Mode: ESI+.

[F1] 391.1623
strong (>30%): 241.1341 [C15H17N2O+] 391.1628 [C21H24N2NaO4+ precursor]
medium (5-30%): 216.0331 263.1159 [C15H16N2NaO+]
weak (<5%): 190.8769
ID: [M+Na]+ of C21H24N2O4: Mitraphylline, COC(=O)C1=COC(C)C2CN3CCC4(C(=O)Nc5ccccc54)C3CC12, or an isomer much like it. Class: Indolizidines. (p = 0.94). Observed at 4.4 min.
Structure candidates for C21H24N2O4 [M+Na]+, most likely first: Mitraphylline, COC(=O)C1=COC(C)C2CN3CCC4(C(=O)Nc5ccccc54)C3CC12 (0.48); not listed (0.52)

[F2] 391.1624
strong (>30%): 241.1332 [C15H17N2O+] 391.1629 [C21H24N2NaO4+ precursor]
medium (5-30%): 216.0356 263.1154 [C15H16N2NaO+] 335.0995 [C17H16N2NaO4+ (C4H8 lost)]
weak (<5%): 127.0782 150.1575 258.8179
ID: [M+Na]+ of C21H24N2O4: Mitraphylline, COC(=O)C1=COC(C)C2CN3CCC4(C(=O)Nc5ccccc54)C3CC12, or an isomer much like it. (p = 0.94). Observed at 4.5 min.
Structure candidates for C21H24N2O4 [M+Na]+, most likely first: Mitraphylline, COC(=O)C1=COC(C)C2CN3CCC4(C(=O)Nc5ccccc54)C3CC12 (0.48); not listed (0.52)

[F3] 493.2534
strong (>30%): 176.9924 [C3H7NaO5P+] 195.0029 [C3H9NaO6P+] 299.2577 [C18H35O3+]
medium (5-30%): 57.0702 [C4H9+] 95.0854 [C7H11+] 213.0000 215.2488 269.0381 304.2606 401.2041
ID: Lipid LPG 15:0 (C21H43O9P, [M+Na]+); chains and positions are not fixed. (p = 0.92). Observed at 6.2 min.

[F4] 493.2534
strong (>30%): 176.9923 [C3H7NaO5P+] 195.0029 [C3H9NaO6P+] 299.2577 [C18H35O3+]
medium (5-30%): 57.0700 [C4H9+] 71.0857 [C5H11+] 85.1012 [C6H13+] 95.0858 [C7H11+] 215.2429 401.2055 [C18H35NaO6P+ (C3H8O3 lost)]
weak (<5%): 69.0699 [C5H9+]
ID: Lipid LPG 15:0 (C21H43O9P, [M+Na]+); chains and positions are not fixed. (p = 0.91). Observed at 6.2 min.

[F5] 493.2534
strong (>30%): 176.9924 [C3H7NaO5P+] 195.0029 [C3H9NaO6P+] 299.2580 [C18H35O3+]
medium (5-30%): 57.0703 [C4H9+] 71.0857 [C5H11+] 81.0700 [C6H9+] 95.0857 [C7H11+] 215.2325 269.0391 [C6H15NaO8P+] 401.2066 [C18H35NaO6P+ (C3H8O3 lost)]
ID: Lipid LPG 15:0 (C21H43O9P, [M+Na]+); chains and positions are not fixed. (p = 0.92). Observed at 6.2 min.

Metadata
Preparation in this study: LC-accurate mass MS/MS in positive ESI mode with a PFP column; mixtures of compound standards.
Sample metadata: method: positive ESI, PFP column; material: mixture of reference compounds (metabolites and exposome chemicals); run type: standard
Dataset: 2022 CASMI Contest - Raw Data
Keywords: CASMI Metabolomics
